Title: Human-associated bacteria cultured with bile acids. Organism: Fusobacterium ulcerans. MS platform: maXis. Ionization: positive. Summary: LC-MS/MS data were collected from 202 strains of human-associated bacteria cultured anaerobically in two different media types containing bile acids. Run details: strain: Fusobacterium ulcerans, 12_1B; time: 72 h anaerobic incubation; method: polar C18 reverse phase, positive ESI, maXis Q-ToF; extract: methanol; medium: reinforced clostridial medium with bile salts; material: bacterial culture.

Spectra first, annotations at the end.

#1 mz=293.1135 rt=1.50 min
136.0758  100 C8H10NO+
107.0490  37 C7H7O+
110.0725  35
84.0819  32
86.0964  31 C5H12N+
84.0435  20 C4H6NO+
247.1067  19 C13H15N2O3+ loss of CH2O2
125.0713  18 C6H9N2O+
91.0547  18 C7H7+
129.1019  17 C6H13N2O+
#2 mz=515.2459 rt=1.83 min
302.1342  100 C12H20N3O6+
155.0810  33 C7H11N2O2+
186.1238  30 C8H16N3O2+
127.0868  15 C6H11N2O+
205.0820  15
303.1352  10
141.1025  7 C7H13N2O+
148.0604  6 C5H10NO4+
169.0970  5 C8H13N2O2+
110.0708  4
#3 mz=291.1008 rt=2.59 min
146.0270  100 C5H8NO2S+
100.0216  28 C4H6NS+
132.0115  24 C4H6NO2S+
105.0016  12
147.0299  10
110.0707  9
86.9895  7 C3H3OS+
86.0059  6 C3H4NS+
148.0231  5 C4H6NO5+
141.1017  5 C7H13N2O+
#4 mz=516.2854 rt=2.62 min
201.1059  100 C9H17N2OS+
229.1001  63
153.1030  56 C8H13N2O+
217.1371  47 C10H21N2OS+
86.0964  38 C5H12N+
120.0808  19 C8H10N+
129.1032  18
245.1310  10
175.1084  10 C7H15N2O3+
171.1128  10 C8H15N2O2+
#5 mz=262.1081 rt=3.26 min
120.0799  100 C8H10N+
216.1005  83 C13H14NO2+ loss of CH2O2
91.0536  49 C7H7+
156.0835  30
173.0836  27 C11H11NO+•
174.0920  26 C11H12NO+ loss of C3H4O3
129.0692  22 C10H9+
117.0686  21
103.0544  20 C8H7+
138.0528  19
#6 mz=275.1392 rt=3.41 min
188.0704  100 C11H10NO2+ loss of C4H9NO
146.0596  77 C9H8NO+
159.0918  67 C10H11N2+
132.0815  19 C9H10N+
170.0594  18 C11H8NO+
144.0807  17 C10H10N+
118.0655  13 C8H8N+
189.0743  11
130.0641  10 C9H8N+
143.0708  6 C7H11O3+
#7 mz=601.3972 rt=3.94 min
156.0777  100
601.3920  77 C33H53N4O6+ precursor
583.3851  39 C33H51N4O5+ loss of H2O
584.3798  36
110.0707  33 C5H8N3+
229.1567  21 C14H19N3+•
566.3727  18
364.6794  15
227.1130  15 C9H15N4O3+
316.9541  14
#8 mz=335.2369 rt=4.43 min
209.1320  100 C16H17+
227.1436  61 C16H19O+
183.1170  26 C14H15+
317.2279  24 C24H29+ loss of H2O
210.1367  16
335.2381  13 C24H31O+ precursor
199.1481  11 C15H19+
157.1022  11
235.1470  10 C18H19+
155.0874  9
#9 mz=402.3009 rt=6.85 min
120.0811  100 C8H10N+
166.0851  12
399.3050  11
121.0950  10
250.1861  8
131.0471  7
245.1102  6
78.9775  6
103.0550  6 C8H7+
400.3017  6

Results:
1 (293.1135): Ion C14H17N2O5+, likely [M+H]+ of C14H16N2O5; structure open. Likely class: Carboxylic acids and derivatives.
2 (515.2459): Ion C21H35N6O9+, likely [M+H]+ of C21H34N6O9; structure open. Likely class: Carboxylic acids and derivatives.
Possible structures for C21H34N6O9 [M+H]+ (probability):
- CC(C)C(NC(=O)C(N)CC(N)=O)C(=O)N1CCCC1C(=O)NCC(=O)NC(CCC(=O)O)C(=O)O (in silico) (0.21)
- something else (0.79)
3 (291.1008): Ion C11H19N2O5S+, likely [M+H]+ of C11H18N2O5S; structure open.
Possible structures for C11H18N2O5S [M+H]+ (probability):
- CC(C)C(NC(=O)C1CSCC(C(=O)O)N1)C(=O)O (in silico) (0.09)
- CC(C)C(NC(=O)C1(C)NC(C(=O)O)CS1)C(=O)O (in silico) (0.08)
- something else (0.83)
4 (516.2854): Ion C23H42N5O6S+, likely [M+H]+ of C23H41N5O6S; structure open.
5 (262.1081): Ion C14H16NO4+, likely [M+H]+ of C14H15NO4; structure open.
6 (275.1392): Ion C15H19N2O3+, likely [M+H]+ of C15H18N2O3; structure open.
Possible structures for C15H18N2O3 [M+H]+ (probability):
- C4:0 N-Acyl Tryptophan, CCCC(=O)NC(Cc1c[nH]c2ccccc12)C(=O)O (in silico) (0.07)
- 3-(1H-indol-3-yl)-2-(2-methylpropanamido)propanoic acid, CC(C)C(=O)NC(Cc1c[nH]c2ccccc12)C(=O)O (0.05)
- something else (0.88)
7 (601.3972): The ion is C33H53N4O6+.
8 (335.2369): The ion is C24H31O+.
9 (402.3009): Ion C25H40NO3+, likely [M+H]+ of C25H39NO3; structure open. Likely class: Carboxylic acids and derivatives.
